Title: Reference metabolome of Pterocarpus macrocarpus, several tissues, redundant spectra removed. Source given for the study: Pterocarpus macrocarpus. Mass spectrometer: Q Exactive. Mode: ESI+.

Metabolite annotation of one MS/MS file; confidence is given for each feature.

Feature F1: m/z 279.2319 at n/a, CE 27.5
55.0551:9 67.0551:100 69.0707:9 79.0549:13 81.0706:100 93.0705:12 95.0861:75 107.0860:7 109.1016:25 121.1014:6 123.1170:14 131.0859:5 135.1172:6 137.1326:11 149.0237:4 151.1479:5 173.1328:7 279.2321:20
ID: Fragment formulas: 95.0861 C7H11+, 81.0706 C6H9+, 67.0551 C5H7+. Composition C18H31O2+; not identified further. Class: Fatty Acyls.

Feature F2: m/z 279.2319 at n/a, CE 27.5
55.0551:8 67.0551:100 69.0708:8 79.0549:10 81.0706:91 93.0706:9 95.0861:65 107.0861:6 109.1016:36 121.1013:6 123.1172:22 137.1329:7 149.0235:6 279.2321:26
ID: Peaks explained: 123.1172 C9H15+, 109.1016 C8H13+, 95.0861 C7H11+, 81.0706 C6H9+, 79.0549 C6H7+, 67.0551 C5H7+. Composition C18H31O2+; not identified further. Class: Fatty Acyls.

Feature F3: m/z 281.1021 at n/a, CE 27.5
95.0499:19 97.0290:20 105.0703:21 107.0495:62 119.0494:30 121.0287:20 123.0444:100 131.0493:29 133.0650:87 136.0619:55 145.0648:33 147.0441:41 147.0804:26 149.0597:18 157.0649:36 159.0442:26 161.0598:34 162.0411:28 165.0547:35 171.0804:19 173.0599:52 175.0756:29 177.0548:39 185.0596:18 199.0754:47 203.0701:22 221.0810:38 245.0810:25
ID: Fragments: 199.0754 C13H11O2+, 173.0599 C11H9O2+, 147.0441 C9H7O2+, 133.0650 C9H9O+, 123.0444 C7H7O2+, 107.0495 C7H7O+. Composition C14H17O6+; not identified further.

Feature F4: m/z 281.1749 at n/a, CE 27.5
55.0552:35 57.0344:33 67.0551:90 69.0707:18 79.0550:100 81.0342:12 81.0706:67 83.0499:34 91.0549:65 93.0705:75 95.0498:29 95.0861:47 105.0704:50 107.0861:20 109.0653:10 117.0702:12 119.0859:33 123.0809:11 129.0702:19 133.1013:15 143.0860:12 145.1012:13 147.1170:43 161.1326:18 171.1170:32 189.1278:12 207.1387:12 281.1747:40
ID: Fragment formulas: 105.0704 C8H9+, 93.0705 C7H9+, 91.0549 C7H7+, 81.0706 C6H9+, 79.0550 C6H7+, 67.0551 C5H7+. Composition C16H25O4+; not identified further.

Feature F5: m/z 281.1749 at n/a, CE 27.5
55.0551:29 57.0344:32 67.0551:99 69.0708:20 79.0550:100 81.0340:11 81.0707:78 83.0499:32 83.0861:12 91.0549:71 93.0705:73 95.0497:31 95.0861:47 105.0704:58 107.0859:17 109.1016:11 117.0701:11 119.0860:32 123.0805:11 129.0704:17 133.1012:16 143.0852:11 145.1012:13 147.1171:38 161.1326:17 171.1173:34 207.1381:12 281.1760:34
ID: Fragment formulas: 81.0707 C6H9+, 79.0550 C6H7+, 67.0551 C5H7+. Composition C16H25O4+; not identified further.

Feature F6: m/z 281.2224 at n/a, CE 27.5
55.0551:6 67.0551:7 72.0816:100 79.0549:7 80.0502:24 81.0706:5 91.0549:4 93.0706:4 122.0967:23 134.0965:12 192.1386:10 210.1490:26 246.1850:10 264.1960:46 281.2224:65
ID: Composition C16H29N2O2+; not identified further.

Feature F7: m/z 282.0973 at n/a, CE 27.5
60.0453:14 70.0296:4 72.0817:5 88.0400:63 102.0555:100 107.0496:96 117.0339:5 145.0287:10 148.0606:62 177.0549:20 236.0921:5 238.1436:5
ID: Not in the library, but it fragments like N-Phenylacetylglutamic acid (O=C(O)CCC(NC(=O)Cc1ccccc1)C(=O)O) offset by +15.9949 = +O. That gives C13H15NO6 ([M+H]+). The link is tentative.

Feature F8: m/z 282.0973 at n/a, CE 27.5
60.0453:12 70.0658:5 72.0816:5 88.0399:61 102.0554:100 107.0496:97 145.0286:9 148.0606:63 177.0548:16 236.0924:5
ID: Peaks explained: 148.0606 C5H10NO4+, 107.0496 C7H7O+, 102.0554 C4H8NO2+. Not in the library, but it fragments like N-Phenylacetylglutamic acid (O=C(O)CCC(NC(=O)Cc1ccccc1)C(=O)O) offset by +15.9949 = +O. So [M+H]+ of C13H15NO6. Reads as an extra oxygen (hydroxylated or oxidized form). The scaffold is a hypothesis.

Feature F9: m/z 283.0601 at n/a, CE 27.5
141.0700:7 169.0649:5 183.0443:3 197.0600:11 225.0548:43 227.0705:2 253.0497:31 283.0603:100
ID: Fragments: 253.0497 C15H9O4+, 225.0548 C14H9O3+, 197.0600 C13H9O2+, 169.0649 C12H9O+. Likely formula C16H10O5 ([M+H]+, ion C16H11O5+). Class: Isoflavonoids.
Candidates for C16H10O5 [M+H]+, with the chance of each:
Pseudobaptigenin, O=c1c(-c2ccc3c(c2)OCO3)coc2cc(O)ccc12 0.21
Dehydromaackiain, Oc1ccc2c(c1)OCc1c-2oc2cc3c(cc12)OCO3 0.06
none of these 0.73

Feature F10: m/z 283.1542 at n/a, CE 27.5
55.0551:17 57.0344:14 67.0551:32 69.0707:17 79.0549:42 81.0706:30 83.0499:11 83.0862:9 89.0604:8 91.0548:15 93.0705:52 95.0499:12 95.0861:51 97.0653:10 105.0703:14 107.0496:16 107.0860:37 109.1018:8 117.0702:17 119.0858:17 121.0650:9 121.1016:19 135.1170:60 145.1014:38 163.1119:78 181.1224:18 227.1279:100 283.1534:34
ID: Peaks explained: 227.1279 C12H19O4+, 163.1119 C11H15O+, 135.1170 C10H15+, 93.0705 C7H9+. Likely formula C15H22O5 ([M+H]+, ion C15H23O5+).

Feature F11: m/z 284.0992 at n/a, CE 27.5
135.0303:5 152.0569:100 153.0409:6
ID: Fragment formulas: 153.0409 C5H5N4O2+, 152.0569 C5H6N5O+, 135.0303 C5H3N4O+. Likely formula C10H13N5O5 ([M+H]+, ion C10H14N5O5+). Class: Purine nucleosides.
Candidates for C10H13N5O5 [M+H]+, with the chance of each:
Guanosine, Nc1nc2c(ncn2C2OC(CO)C(O)C2O)c(=O)[nH]1 0.43
none of these 0.57

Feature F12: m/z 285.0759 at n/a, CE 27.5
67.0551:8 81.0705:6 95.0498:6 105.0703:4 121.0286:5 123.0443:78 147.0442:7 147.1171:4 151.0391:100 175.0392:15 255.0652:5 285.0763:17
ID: Fragment formulas: 175.0392 C10H7O3+, 151.0391 C8H7O3+, 123.0443 C7H7O2+. Formula C16H12O5, ion [M+H]+. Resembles inermin (Oc1ccc2c(c1)OCC1c3cc4c(cc3OC21)OCO4) but not peak for peak; possibly an isomer. Class: Phenylpropanoids and polyketides > Isoflavonoids.

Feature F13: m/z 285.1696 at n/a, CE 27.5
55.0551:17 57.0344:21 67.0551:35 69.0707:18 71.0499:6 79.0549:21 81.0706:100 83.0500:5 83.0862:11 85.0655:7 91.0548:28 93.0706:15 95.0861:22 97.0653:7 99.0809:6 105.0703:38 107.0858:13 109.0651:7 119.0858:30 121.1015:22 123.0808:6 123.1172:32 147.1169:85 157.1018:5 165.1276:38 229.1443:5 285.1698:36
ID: Main product ions: 165.1276 C11H17O+, 147.1169 C11H15+, 81.0706 C6H9+. Composition C15H25O5+; not identified further.

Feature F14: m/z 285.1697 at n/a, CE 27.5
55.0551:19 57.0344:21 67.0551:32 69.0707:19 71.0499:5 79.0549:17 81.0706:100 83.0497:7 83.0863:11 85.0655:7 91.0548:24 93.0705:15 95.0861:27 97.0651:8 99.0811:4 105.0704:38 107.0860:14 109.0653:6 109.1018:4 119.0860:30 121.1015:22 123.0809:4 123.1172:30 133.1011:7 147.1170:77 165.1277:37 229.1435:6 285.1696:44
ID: Fragment formulas: 165.1277 C11H17O+, 147.1170 C11H15+, 105.0704 C8H9+, 81.0706 C6H9+. Composition C15H25O5+; not identified further.

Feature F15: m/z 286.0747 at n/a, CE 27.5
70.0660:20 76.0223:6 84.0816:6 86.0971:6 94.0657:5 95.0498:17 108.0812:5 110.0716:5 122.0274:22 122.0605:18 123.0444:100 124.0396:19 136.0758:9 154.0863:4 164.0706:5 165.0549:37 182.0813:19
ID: Main product ions: 165.0549 C9H9O3+, 123.0444 C7H7O2+. Likely formula C12H15NO5S ([M+H]+, ion C12H16NO5S+). Class: Carboxylic acids and derivatives.
Candidates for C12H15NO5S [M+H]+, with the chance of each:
O=C(O)C(CS)NC(Cc1ccc(O)cc1)C(=O)O 0.24
NC(CSC(CC(=O)O)c1ccc(O)cc1)C(=O)O (in silico) 0.09
none of these 0.67

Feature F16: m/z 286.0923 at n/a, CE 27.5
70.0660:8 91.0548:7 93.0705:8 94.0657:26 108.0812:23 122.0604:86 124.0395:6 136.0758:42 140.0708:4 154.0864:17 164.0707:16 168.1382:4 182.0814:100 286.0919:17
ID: Assigned ions: 182.0814 C9H12NO3+, 136.0758 C8H10NO+, 122.0604 C7H8NO+, 94.0657 C6H8N+. Composition C12H16NO7+; not identified further.

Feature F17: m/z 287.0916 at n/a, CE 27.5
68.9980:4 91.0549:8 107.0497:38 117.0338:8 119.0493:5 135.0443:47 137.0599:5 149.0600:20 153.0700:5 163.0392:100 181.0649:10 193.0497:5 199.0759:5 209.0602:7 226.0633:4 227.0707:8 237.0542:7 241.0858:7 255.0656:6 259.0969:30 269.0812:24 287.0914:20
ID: Likely formula C16H14O5 ([M+H]+, ion C16H15O5+).

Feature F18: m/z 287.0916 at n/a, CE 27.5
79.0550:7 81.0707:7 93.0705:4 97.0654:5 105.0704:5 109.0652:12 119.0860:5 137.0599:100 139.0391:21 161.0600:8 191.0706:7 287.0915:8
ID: Assigned ions: 139.0391 C7H7O3+, 137.0599 C8H9O2+. Likely formula C16H14O5 ([M+H]+, ion C16H15O5+).
Candidates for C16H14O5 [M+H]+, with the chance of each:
COc1ccc2c(c1)OC1c3ccc(O)c(O)c3OCC21 0.21
COc1ccc2c(c1)OC1c3c(ccc(O)c3O)OCC21 0.06
COc1ccc2c(c1)OC1c3cc(O)c(O)cc3OCC21 (in silico) 0.04
none of these 0.69

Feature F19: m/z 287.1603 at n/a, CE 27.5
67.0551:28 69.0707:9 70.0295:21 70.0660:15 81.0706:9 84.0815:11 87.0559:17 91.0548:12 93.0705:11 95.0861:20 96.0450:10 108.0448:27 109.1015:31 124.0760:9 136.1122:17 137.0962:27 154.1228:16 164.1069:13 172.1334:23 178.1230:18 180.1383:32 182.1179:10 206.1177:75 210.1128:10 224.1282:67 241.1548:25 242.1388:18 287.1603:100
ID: Assigned ions: 224.1282 C12H18NO3+, 206.1177 C12H16NO2+, 180.1383 C11H18NO+. Likely formula C13H22N2O5 ([M+H]+, ion C13H23N2O5+). Class: Carboxylic acids and derivatives.

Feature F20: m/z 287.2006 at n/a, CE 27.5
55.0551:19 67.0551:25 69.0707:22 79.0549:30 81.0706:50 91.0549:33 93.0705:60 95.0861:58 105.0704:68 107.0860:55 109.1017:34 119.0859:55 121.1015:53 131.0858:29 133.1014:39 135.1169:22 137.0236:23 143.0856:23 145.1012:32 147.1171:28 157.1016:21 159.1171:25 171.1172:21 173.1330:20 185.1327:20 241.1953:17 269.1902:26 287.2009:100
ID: Main product ions: 107.0860 C8H11+, 105.0704 C8H9+, 95.0861 C7H11+, 93.0705 C7H9+. Composition C19H27O2+; not identified further.

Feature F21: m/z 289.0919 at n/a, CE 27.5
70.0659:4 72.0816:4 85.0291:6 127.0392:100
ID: Peaks explained: 127.0392 C6H7O3+, 85.0291 C4H5O2+. Composition C12H17O8+; not identified further.

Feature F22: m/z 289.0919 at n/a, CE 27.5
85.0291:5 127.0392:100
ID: Peaks explained: 127.0392 C6H7O3+, 85.0291 C4H5O2+. Composition C12H17O8+; not identified further.
